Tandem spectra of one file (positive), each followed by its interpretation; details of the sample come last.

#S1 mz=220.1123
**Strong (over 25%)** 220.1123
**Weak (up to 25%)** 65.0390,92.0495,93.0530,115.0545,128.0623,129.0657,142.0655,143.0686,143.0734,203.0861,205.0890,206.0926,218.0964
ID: The precursor loses H3N (ammonia) to 203.0861, C6H6 (benzene) to 142.0655. Neutral formula C16H13N ([M+H]+); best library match N-Phenyl-1-naphthylamine, SMILES c1ccc(Nc2cccc3ccccc23)cc1. Alternative with the same formula: N-Phenyl-2-naphthylamine (c1ccc(Nc2ccc3ccccc3c2)cc1). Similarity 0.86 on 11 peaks. tR 332 s.

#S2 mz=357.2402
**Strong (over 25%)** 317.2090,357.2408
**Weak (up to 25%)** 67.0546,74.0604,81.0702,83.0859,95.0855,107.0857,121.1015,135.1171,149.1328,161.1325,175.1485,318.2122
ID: The ion is C21H34NaO3+. Possibly formed in the source. tR 334 s.

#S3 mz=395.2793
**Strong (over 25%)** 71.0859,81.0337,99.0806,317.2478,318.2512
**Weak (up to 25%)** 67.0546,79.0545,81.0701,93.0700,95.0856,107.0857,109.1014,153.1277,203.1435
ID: Ion C23H39O5+, likely [M+H]+ of C23H38O5; structure open. Another ion of the same compound would help confirm this. tR 337 s.

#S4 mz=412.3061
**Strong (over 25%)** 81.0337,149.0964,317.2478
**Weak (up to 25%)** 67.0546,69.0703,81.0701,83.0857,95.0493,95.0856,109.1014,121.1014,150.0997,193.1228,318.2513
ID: Peaks explained: 317.2478 C21H33O2+, 149.0964 C10H13O+. Ion C23H42NO5+, likely [M+NH4]+ of C23H38O5; structure open. tR 342 s.

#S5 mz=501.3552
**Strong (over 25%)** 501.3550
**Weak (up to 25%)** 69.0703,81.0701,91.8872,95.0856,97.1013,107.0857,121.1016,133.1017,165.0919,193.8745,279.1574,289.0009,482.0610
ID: Ion C29H50NaO5+, likely [M+Na]+ of C29H50O5; structure open. Likely class: Prenol lipids. Another ion of the same compound would help confirm this. tR 344 s.

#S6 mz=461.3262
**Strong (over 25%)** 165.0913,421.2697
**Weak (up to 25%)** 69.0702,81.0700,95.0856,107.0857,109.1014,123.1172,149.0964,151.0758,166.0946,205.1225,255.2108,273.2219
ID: The ion is C28H45O5+. tR 344 s.
Structure candidates for C28H44O5 [M+H]+, most likely first: Cc1c(C)c2c(c(C)c1OC(=O)CCC(=O)O)CCC(C)(CCCC(C)CCCC(C)C)O2 10% | Cc1c(C)c2c(c(C)c1O)CCC(C)(CCCC(C)CCCC(C)CCCC(=O)C(=O)O)O2 (in silico) 4% | Cc1c(C)c(C(CC(=O)O)C(=O)O)c(C)c2c1OC(C)(CCCC(C)CCCC(C)C)CC2 4% | not listed 82%

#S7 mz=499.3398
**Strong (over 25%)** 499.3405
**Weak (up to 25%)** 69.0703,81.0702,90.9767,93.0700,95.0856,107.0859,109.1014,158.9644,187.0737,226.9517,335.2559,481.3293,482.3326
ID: Ion C29H48NaO5+, likely [M+Na]+ of C29H48O5; structure open. Likely class: Prenol lipids. tR 351 s.
Structure candidates for C29H48O5 [M+Na]+, most likely first: CC1=C(C)C(=O)C(CCC(C)(O)CCCC(C)CCCC(C)CCCC(C)C(=O)O)=C(C)C1=O 28% | Cc1c(C)c2c(c(C)c1O)CCC(C)(CCCC(C)CCCC(C)(O)CCCC(C)C(=O)O)O2 (in silico) 11% | not listed 61%

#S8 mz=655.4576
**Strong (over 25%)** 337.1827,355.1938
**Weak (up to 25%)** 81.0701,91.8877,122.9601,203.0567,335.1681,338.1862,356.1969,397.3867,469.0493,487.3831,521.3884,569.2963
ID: Unassigned. tR 358 s.

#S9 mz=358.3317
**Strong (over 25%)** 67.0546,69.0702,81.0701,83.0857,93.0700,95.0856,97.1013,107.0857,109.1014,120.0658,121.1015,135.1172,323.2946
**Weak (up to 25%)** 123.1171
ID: The ion is C21H44NO3+. tR 364 s.

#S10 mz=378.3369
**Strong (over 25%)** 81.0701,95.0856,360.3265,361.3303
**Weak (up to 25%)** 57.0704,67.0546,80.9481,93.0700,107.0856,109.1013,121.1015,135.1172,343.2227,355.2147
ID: Peaks explained: 360.3265 C24H42NO+, 81.0701 C6H9+. The ion is C24H44NO2+. tR 365 s.

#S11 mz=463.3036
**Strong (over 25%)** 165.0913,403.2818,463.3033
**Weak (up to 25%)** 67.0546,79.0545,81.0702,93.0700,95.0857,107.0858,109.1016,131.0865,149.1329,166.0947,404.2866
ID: Ion C25H44NaO6+, likely [M+Na]+ of C25H44O6; structure open. Another ion of the same compound would help confirm this. tR 374 s.

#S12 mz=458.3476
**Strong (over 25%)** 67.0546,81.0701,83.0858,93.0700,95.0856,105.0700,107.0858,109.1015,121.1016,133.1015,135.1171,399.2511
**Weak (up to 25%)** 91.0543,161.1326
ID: Ion C25H48NO6+, likely [M+NH4]+ of C25H44O6; structure open. tR 374 s.

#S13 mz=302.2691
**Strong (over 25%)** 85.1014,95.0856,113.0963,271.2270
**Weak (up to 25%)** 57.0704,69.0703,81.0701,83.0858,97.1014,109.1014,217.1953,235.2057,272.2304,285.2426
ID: Main product ions: 271.2270 C16H31O3+, 113.0963 C7H13O+, 95.0856 C7H11+, 85.1014 C6H13+. The ion is C17H36NO3+. tR 379 s.

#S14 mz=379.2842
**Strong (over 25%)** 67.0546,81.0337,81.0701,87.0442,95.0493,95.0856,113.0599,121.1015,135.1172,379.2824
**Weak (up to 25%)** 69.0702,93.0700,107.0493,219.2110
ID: Fragment formulas: 113.0599 C6H9O2+, 95.0493 C6H7O+, 81.0337 C5H5O+, 67.0546 C5H7+. Best ion formula, uncertain: C23H39O4+. tR 392 s.

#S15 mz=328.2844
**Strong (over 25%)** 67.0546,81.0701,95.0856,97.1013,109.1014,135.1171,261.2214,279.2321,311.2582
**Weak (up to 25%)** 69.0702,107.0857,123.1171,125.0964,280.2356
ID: Fragments: 279.2321 C18H31O2+, 81.0701 C6H9+. The ion is C19H38NO3+. tR 393 s.

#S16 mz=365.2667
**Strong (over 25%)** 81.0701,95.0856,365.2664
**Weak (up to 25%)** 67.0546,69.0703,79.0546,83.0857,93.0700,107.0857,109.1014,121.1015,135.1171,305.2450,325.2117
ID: The ion is C20H38NaO4+. Likely class: Fatty Acyls. tR 397 s.

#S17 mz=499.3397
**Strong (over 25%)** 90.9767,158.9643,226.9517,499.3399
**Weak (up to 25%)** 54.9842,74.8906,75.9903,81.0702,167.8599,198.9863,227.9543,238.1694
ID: No confident match or formula. tR 399 s.

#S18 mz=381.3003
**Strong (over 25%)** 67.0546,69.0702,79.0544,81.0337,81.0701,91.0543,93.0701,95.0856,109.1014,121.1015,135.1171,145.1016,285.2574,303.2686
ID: Peaks explained: 303.2686 C21H35O+, 285.2574 C21H33+, 121.1015 C9H13+, 95.0856 C7H11+, 81.0701 C6H9+, 69.0702 C5H9+. Ion C23H41O4+, likely [M+H]+ of C23H40O4; structure open. tR 403 s.

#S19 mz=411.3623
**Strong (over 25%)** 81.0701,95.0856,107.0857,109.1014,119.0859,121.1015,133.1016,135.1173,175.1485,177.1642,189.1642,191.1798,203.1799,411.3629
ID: Level 3: related to the [M+H-H2O]+ ion of 24(S)-hydroxycholesterol, CC(C)C(O)CCC(C)C1CCC2C3CC=C4CC(O)CCC4(C)C3CCC12C, with +C2H2 (+26.0157 Da). That gives C29H47O+. Suggests C2H2 more (two carbons and a double bond). The link is tentative. tR 404 s.

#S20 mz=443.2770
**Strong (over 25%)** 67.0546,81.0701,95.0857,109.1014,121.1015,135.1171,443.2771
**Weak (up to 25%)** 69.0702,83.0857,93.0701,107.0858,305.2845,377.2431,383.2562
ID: Fragment formulas: 135.1171 C10H15+, 121.1015 C9H13+, 109.1014 C8H13+, 95.0857 C7H11+, 81.0701 C6H9+, 67.0546 C5H7+. Ion C25H40NaO5+, likely [M+Na]+ of C25H40O5; structure open. tR 417 s.

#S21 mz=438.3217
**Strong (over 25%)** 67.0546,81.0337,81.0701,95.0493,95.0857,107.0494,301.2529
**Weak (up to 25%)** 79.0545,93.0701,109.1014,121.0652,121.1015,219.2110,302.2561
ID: The ion is C25H44NO5+. tR 417 s.

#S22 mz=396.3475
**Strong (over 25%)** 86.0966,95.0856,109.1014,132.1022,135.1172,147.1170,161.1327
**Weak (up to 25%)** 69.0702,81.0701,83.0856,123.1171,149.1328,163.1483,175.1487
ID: C24H45NO3, [M+H]+: FA 18:1 amide of leucine or an isomer (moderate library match). Belongs to N-acyl amide. tR 417 s.

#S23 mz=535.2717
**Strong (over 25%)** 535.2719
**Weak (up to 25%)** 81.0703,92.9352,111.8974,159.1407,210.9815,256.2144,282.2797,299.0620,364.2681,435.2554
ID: No annotation. tR 422 s.

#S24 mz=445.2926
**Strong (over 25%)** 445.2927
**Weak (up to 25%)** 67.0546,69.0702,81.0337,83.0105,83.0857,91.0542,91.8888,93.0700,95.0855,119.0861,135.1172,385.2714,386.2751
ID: Ion C25H42NaO5+, likely [M+Na]+ of C25H42O5; structure open. tR 426 s.
Structure candidates for C25H42O5 [M+Na]+, most likely first: CCCCCC=CCC=CCCCCCCCC(=O)CC(COC(C)=O)OC(C)=O 28% | CCCCCCCC=CCCCCCCCC=C1CC(CO)(COC(C)=O)OC1=O 8% | not listed 64%

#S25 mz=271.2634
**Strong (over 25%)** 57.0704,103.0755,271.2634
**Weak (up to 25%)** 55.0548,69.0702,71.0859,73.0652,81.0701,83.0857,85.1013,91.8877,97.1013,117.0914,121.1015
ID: Ion C17H35O2+, likely [M+H]+ of C17H34O2; structure open. Likely class: Fatty Acyls. tR 456 s.
Structure candidates for C17H34O2 [M+H]+, most likely first: Methyl hexadecanoate, CCCCCCCCCCCCCCCC(=O)OC 37% | not listed 63%

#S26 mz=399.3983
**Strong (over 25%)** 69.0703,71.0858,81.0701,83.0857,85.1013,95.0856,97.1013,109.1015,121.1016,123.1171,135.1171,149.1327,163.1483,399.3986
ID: Main product ions: 149.1327 C11H17+, 135.1171 C10H15+, 109.1015 C8H13+, 95.0856 C7H11+, 83.0857 C6H11+, 81.0701 C6H9+. The ion is C29H51+. tR 465 s.

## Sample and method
Organism: Homo sapiens
Instrument: Q Exactive
Study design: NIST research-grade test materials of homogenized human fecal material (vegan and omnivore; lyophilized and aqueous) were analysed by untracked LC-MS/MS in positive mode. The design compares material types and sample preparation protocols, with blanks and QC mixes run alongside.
Treatment: omnivore diet
Extract: methanol-water (1:1)
Method: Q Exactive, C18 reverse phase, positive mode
Material: feces
Material form: lyophilized
Data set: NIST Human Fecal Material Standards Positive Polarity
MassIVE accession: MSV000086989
